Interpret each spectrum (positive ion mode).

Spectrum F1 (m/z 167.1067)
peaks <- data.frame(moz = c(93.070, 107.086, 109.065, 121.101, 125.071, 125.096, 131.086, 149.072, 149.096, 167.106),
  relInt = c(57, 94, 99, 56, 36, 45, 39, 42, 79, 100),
  assignment = c("C7H9+ (C3H6O2 lost)", "C8H11+ (C2H4O2 lost)", "C7H9O+ (C3H6O lost)", NA, NA, NA, NA, NA, NA, NA))
Identity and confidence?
Ion formula C10H15O2+; adduct and structure open. Elutes at 1.0 min.

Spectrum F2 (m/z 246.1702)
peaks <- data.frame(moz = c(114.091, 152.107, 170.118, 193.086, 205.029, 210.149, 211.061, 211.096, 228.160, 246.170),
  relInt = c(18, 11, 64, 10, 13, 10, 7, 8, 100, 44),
  assignment = c("C6H12NO+", "C9H14NO+ (C3H10O3 lost)", "C9H16NO2+ (C3H8O2 lost)", NA, NA, "C12H20NO2+ (2 H2O lost)", NA, NA, "C12H22NO3+ (H2O lost)", "C12H24NO4+ (precursor)"))
Identity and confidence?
Ion formula C12H24NO4+; adduct and structure open. Elutes at 1.1 min.

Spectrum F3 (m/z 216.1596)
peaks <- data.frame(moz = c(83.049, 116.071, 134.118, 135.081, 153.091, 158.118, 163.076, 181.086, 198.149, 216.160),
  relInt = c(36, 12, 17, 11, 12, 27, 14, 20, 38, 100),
  assignment = c("C5H7O+", "C5H10NO2+", "C6H16NO2+ (C5H6O lost)", NA, NA, "C8H16NO2+ (C3H6O lost)", NA, NA, "C11H20NO2+ (H2O lost)", "C11H22NO3+ (precursor)"))
Identity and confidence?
Ion formula C11H22NO3+; adduct and structure open. Elutes at 1.1 min.

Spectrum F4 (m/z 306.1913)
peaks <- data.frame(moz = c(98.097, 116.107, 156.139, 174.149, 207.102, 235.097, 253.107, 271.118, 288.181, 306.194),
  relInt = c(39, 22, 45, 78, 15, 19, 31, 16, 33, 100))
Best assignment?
Not annotated. Elutes at 1.1 min.

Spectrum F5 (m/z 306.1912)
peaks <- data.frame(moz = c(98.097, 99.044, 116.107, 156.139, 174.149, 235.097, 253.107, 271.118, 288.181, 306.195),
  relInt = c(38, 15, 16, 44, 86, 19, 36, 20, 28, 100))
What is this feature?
Unknown. Elutes at 1.2 min.

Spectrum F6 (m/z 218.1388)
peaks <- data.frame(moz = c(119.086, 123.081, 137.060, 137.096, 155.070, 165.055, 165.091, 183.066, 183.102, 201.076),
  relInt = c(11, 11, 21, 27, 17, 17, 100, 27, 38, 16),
  assignment = c("C9H11+ (CH9NO4 lost)", NA, "C8H9O2+ (C2H11NO2 lost)", NA, "C8H11O3+ (C2H9NO lost)", NA, NA, NA, "C10H15O3+ (H2O + NH3 lost)", NA))
Best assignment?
Ion C10H20NO4+, likely [M+NH4]+ of C10H16O4; structure open. Elutes at 1.3 min.

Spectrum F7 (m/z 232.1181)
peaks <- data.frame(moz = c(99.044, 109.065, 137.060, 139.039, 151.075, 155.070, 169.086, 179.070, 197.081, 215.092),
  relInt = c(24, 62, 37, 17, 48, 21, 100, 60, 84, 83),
  assignment = c("C5H7O2+", "C7H9O+", "C8H9O2+ (C2H9NO3 lost)", "C7H7O3+ (C3H11NO2 lost)", "C9H11O2+ (CH7NO3 lost)", "C8H11O3+ (C2H7NO2 lost)", "C9H13O3+ (CH5NO2 lost)", "C10H11O3+ (2 H2O + NH3 lost)", "C10H13O4+ (H2O + NH3 lost)", "C10H15O5+ (NH3 lost)"))
Identity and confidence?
Ion formula C10H18NO5+; adduct and structure open. Elutes at 1.4 min.

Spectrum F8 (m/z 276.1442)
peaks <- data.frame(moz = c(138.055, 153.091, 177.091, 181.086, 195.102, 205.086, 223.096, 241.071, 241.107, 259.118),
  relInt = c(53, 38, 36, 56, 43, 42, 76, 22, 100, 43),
  assignment = c(NA, NA, "C11H13O2+ (CH9NO4 lost)", "C10H13O3+ (C2H9NO3 lost)", "C11H15O3+ (CH7NO3 lost)", "C12H13O3+ (H9NO3 lost)", "C12H15O4+ (2 H2O + NH3 lost)", NA, "C12H17O5+ (H2O + NH3 lost)", "C12H19O6+ (NH3 lost)"))
What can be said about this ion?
Ion formula C12H22NO6+; adduct and structure open. Elutes at 1.4 min.

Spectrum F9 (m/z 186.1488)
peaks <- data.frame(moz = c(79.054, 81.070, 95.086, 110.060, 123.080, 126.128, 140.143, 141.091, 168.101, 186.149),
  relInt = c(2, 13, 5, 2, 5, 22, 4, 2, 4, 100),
  assignment = c("C6H7+", "C6H9+", "C7H11+ (C3H9NO2 lost)", NA, NA, "C8H16N+ (C2H4O2 lost)", "C9H18N+ (CH2O2 lost)", "C8H13O2+ (C2H7N lost)", NA, "C10H20NO2+ (precursor)"))
Identity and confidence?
Ion formula C10H20NO2+; adduct and structure open. Elutes at 1.5 min.

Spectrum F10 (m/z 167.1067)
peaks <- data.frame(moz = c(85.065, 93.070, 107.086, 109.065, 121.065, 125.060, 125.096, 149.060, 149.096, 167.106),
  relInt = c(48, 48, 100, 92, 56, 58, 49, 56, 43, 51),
  assignment = c("C5H9O+ (C5H6O lost)", "C7H9+ (C3H6O2 lost)", "C8H11+ (C2H4O2 lost)", "C7H9O+ (C3H6O lost)", NA, "C7H9O2+ (C3H6 lost)", NA, NA, NA, NA))
Which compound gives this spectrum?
Ion formula C10H15O2+; adduct and structure open. Elutes at 1.6 min.

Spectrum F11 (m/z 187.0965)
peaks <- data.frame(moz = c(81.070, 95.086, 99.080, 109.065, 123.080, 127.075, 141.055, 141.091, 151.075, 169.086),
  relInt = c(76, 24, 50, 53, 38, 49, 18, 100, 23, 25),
  assignment = c("C6H9+", "C7H11+ (C2H4O4 lost)", "C6H11O+ (C3H4O3 lost)", "C7H9O+ (C2H6O3 lost)", NA, NA, "C7H9O3+ (C2H6O lost)", "C8H13O2+ (CH2O2 lost)", "C9H11O2+ (2 H2O lost)", "C9H13O3+ (H2O lost)"))
What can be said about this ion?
Ion formula C9H15O4+; adduct and structure open. Elutes at 1.6 min.

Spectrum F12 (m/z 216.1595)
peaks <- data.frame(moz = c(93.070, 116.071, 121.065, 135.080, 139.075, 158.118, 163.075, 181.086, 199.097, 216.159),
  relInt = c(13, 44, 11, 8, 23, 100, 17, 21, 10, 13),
  assignment = c("C7H9+", "C5H10NO2+", NA, NA, "C8H11O2+ (C3H11NO lost)", "C8H16NO2+ (C3H6O lost)", NA, NA, NA, "C11H22NO3+ (precursor)"))
Identity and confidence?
Ion C11H22NO3+, likely [M+H]+ of C11H21NO3; structure open. Elutes at 1.7 min.
Chance of each structure for C11H21NO3 [M+H]+: CC(=O)CC(C)NC(CC(C)C)C(=O)O, p=0.18 | CCC(C)C(NC(C)CC(C)=O)C(=O)O, p=0.04 | other, p=0.78

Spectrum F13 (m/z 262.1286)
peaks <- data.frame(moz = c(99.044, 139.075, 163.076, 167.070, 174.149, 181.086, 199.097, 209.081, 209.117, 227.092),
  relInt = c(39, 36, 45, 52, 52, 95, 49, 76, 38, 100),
  assignment = c("C5H7O2+", "C8H11O2+", "C10H11O2+ (CH9NO4 lost)", "C9H11O3+ (C2H9NO3 lost)", "C9H20NO2+ (C2O4 lost)", "C10H13O3+ (CH7NO3 lost)", "C10H15O4+ (CH5NO2 lost)", "C11H13O4+ (2 H2O + NH3 lost)", NA, "C11H15O5+ (H2O + NH3 lost)"))
Which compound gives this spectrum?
Ion formula C11H20NO6+; adduct and structure open. Elutes at 1.7 min.

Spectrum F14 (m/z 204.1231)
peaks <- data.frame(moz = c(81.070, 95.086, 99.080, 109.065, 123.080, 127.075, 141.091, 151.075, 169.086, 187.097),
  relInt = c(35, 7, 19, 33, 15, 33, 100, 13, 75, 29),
  assignment = c("C6H9+", "C7H11+", "C6H11O+", "C7H9O+ (C2H9NO3 lost)", NA, NA, "C8H13O2+ (CH5NO2 lost)", "C9H11O2+ (2 H2O + NH3 lost)", "C9H13O3+ (H2O + NH3 lost)", "C9H15O4+ (NH3 lost)"))
Which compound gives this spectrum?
Ion formula C9H18NO4+; adduct and structure open. Elutes at 1.7 min.

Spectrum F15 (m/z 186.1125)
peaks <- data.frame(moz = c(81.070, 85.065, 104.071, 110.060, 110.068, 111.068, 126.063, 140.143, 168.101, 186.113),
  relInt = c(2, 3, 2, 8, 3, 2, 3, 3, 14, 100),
  assignment = c("C6H9+", "C5H9O+", "C4H10NO2+ (C5H6O lost)", "C6H8NO+ (C3H8O2 lost)", NA, NA, NA, NA, "C9H14NO2+ (H2O lost)", "C9H16NO3+ (precursor)"))
Which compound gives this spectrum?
Ion formula C9H16NO3+; adduct and structure open. Elutes at 1.8 min.

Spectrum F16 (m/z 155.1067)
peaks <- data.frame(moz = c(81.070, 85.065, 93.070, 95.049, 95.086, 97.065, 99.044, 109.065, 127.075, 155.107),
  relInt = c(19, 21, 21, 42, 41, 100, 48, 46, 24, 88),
  assignment = c("C6H9+ (C3H6O2 lost)", "C5H9O+ (C4H6O lost)", "C7H9+ (C2H6O2 lost)", "C6H7O+ (C3H8O lost)", "C7H11+ (C2H4O2 lost)", "C6H9O+ (C3H6O lost)", "C5H7O2+ (C4H8 lost)", "C7H9O+ (C2H6O lost)", NA, "C9H15O2+ (precursor)"))
Which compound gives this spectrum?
Ion formula C9H15O2+; adduct and structure open. Elutes at 1.8 min.

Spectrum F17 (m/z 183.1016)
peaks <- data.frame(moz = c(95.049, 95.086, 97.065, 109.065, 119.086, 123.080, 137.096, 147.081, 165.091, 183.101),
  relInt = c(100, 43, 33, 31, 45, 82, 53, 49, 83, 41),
  assignment = c("C6H7O+ (C4H8O2 lost)", "C7H11+ (C3H4O3 lost)", "C6H9O+ (C4H6O2 lost)", "C7H9O+ (C3H6O2 lost)", "C9H11+ (CH2O2 + H2O lost)", NA, NA, "C10H11O+ (2 H2O lost)", NA, "C10H15O3+ (precursor)"))
What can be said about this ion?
Ion formula C10H15O3+; adduct and structure open. Elutes at 1.8 min.

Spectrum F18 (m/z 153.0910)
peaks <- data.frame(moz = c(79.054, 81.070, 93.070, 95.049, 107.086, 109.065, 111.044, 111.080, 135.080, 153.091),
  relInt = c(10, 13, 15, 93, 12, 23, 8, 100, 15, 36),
  assignment = c("C6H7+ (C3H6O2 lost)", "C6H9+ (C3H4O2 lost)", "C7H9+ (C2H4O2 lost)", "C6H7O+ (C3H6O lost)", "C8H11+ (CH2O2 lost)", "C7H9O+ (C2H4O lost)", "C6H7O2+ (C3H6 lost)", "C7H11O+ (C2H2O lost)", NA, NA))
What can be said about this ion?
Ion formula C9H13O2+; adduct and structure open. Elutes at 1.9 min.

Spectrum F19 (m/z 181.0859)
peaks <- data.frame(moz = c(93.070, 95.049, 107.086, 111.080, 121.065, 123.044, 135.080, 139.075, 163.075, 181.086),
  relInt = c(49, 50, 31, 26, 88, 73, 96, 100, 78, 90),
  assignment = c("C7H9+ (C3H4O3 lost)", "C6H7O+ (C4H6O2 lost)", "C8H11+ (C2H2O3 lost)", "C7H11O+ (C3H2O2 lost)", NA, "C7H7O2+ (C3H6O lost)", NA, "C8H11O2+ (C2H2O lost)", "C10H11O2+ (H2O lost)", "C10H13O3+ (precursor)"))
Which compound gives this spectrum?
Ion formula C10H13O3+; adduct and structure open. Elutes at 2.0 min.

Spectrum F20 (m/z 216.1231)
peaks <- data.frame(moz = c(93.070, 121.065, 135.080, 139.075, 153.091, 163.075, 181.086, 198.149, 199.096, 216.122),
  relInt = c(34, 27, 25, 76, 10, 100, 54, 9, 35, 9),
  assignment = c("C7H9+", NA, NA, "C8H11O2+ (C2H7NO2 lost)", NA, "C10H11O2+ (2 H2O + NH3 lost)", "C10H13O3+ (H2O + NH3 lost)", NA, "C10H15O4+ (NH3 lost)", "C10H18NO4+ (precursor)"))
Identity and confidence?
Ion formula C10H18NO4+; adduct and structure open. Elutes at 2.0 min.

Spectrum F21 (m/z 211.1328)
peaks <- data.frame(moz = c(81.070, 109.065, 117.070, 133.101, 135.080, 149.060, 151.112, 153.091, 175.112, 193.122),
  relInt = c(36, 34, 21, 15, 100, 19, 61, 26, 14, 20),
  assignment = c("C6H9+", "C7H9O+", "C9H9+ (C3H10O3 lost)", NA, NA, "C9H9O2+ (C3H10O lost)", NA, NA, "C12H15O+ (2 H2O lost)", "C12H17O2+ (H2O lost)"))
What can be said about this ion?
Ion C12H19O3+, likely [M+H]+ of C12H18O3; structure open. Elutes at 2.1 min.

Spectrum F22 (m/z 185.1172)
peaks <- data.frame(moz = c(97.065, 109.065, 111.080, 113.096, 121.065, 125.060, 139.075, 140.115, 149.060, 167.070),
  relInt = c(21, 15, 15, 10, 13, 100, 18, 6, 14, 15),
  assignment = c("C6H9O+ (C4H8O2 lost)", "C7H9O+ (C3H8O2 lost)", "C7H11O+ (C3H6O2 lost)", "C7H13O+ (C3H4O2 lost)", NA, "C7H9O2+ (C3H8O lost)", "C8H11O2+ (C2H6O lost)", NA, NA, NA))
Which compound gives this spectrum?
Ion formula C10H17O3+; adduct and structure open. Elutes at 2.1 min.

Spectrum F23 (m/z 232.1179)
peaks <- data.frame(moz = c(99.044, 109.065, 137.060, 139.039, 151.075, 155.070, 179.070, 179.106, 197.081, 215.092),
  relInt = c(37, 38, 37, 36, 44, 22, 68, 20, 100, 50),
  assignment = c("C5H7O2+", "C7H9O+", "C8H9O2+ (C2H9NO3 lost)", "C7H7O3+ (C3H11NO2 lost)", "C9H11O2+ (CH7NO3 lost)", "C8H11O3+ (C2H7NO2 lost)", "C10H11O3+ (2 H2O + NH3 lost)", NA, "C10H13O4+ (H2O + NH3 lost)", "C10H15O5+ (NH3 lost)"))
Which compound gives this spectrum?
Ion C10H18NO5+, likely [M+NH4]+ of C10H14O5; structure open. Elutes at 2.1 min.

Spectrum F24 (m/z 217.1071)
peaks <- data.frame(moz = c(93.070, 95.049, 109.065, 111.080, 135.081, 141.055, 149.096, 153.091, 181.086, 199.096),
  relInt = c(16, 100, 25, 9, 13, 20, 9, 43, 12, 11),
  assignment = c("C7H9+", "C6H7O+", "C7H9O+", "C7H11O+", NA, "C7H9O3+ (C3H8O2 lost)", NA, NA, "C10H13O3+ (2 H2O lost)", "C10H15O4+ (H2O lost)"))
Annotation?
Ion formula C10H17O5+; adduct and structure open. Elutes at 2.2 min.

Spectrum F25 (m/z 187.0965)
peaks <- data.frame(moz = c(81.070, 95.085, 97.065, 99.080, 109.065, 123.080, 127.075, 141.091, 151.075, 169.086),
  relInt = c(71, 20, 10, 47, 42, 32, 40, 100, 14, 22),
  assignment = c("C6H9+", "C7H11+ (C2H4O4 lost)", "C6H9O+ (C3H6O3 lost)", "C6H11O+ (C3H4O3 lost)", "C7H9O+ (C2H6O3 lost)", NA, NA, "C8H13O2+ (CH2O2 lost)", "C9H11O2+ (2 H2O lost)", "C9H13O3+ (H2O lost)"))
Annotation?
Ion formula C9H15O4+; adduct and structure open. Elutes at 2.2 min.

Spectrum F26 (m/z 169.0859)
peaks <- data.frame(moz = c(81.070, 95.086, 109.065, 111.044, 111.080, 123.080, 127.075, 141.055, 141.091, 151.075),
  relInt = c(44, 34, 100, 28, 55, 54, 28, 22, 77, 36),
  assignment = c("C6H9+ (C3H4O3 lost)", "C7H11+ (C2H2O3 lost)", "C7H9O+ (C2H4O2 lost)", "C6H7O2+ (C3H6O lost)", "C7H11O+ (C2H2O2 lost)", NA, NA, "C7H9O3+ (C2H4 lost)", "C8H13O2+ (CO lost)", "C9H11O2+ (H2O lost)"))
What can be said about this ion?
Ion formula C9H13O3+; adduct and structure open. Elutes at 2.2 min.

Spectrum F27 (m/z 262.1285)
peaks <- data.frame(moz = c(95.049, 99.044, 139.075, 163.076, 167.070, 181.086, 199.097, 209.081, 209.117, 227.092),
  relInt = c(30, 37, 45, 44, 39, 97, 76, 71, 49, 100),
  assignment = c("C6H7O+", "C5H7O2+", "C8H11O2+", "C10H11O2+ (CH9NO4 lost)", "C9H11O3+ (C2H9NO3 lost)", "C10H13O3+ (CH7NO3 lost)", "C10H15O4+ (CH5NO2 lost)", "C11H13O4+ (2 H2O + NH3 lost)", NA, "C11H15O5+ (H2O + NH3 lost)"))
Annotation?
Ion C11H20NO6+, likely [M+NH4]+ of C11H16O6; structure open. Elutes at 2.3 min.

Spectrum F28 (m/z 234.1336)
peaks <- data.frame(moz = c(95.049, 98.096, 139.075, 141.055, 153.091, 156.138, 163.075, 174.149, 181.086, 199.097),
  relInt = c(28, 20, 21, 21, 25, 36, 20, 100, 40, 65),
  assignment = c("C6H7O+", NA, "C8H11O2+ (C2H9NO3 lost)", "C7H9O3+ (C3H11NO2 lost)", NA, "C9H18NO+ (CH2O4 lost)", "C10H11O2+ (H9NO3 lost)", NA, "C10H13O3+ (2 H2O + NH3 lost)", "C10H15O4+ (H2O + NH3 lost)"))
What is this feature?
Ion formula C10H20NO5+; adduct and structure open. Elutes at 2.4 min.

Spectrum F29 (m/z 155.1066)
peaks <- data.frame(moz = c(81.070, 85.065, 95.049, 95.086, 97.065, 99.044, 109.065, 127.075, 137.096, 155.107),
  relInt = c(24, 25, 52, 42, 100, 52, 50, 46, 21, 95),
  assignment = c("C6H9+ (C3H6O2 lost)", "C5H9O+ (C4H6O lost)", "C6H7O+ (C3H8O lost)", "C7H11+ (C2H4O2 lost)", "C6H9O+ (C3H6O lost)", "C5H7O2+ (C4H8 lost)", "C7H9O+ (C2H6O lost)", NA, NA, "C9H15O2+ (precursor)"))
Annotation?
Ion formula C9H15O2+; adduct and structure open. Elutes at 2.4 min.

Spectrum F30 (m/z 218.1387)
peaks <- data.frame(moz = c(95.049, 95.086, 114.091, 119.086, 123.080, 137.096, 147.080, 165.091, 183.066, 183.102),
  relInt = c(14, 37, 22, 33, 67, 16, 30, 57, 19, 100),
  assignment = c("C6H7O+", "C7H11+", NA, "C9H11+ (CH9NO4 lost)", NA, NA, "C10H11O+ (H9NO3 lost)", NA, NA, "C10H15O3+ (H2O + NH3 lost)"))
Best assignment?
Ion formula C10H20NO4+; adduct and structure open. Elutes at 2.5 min.

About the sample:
Source given for the study: environmental samples
Instrument: Q Exactive
Study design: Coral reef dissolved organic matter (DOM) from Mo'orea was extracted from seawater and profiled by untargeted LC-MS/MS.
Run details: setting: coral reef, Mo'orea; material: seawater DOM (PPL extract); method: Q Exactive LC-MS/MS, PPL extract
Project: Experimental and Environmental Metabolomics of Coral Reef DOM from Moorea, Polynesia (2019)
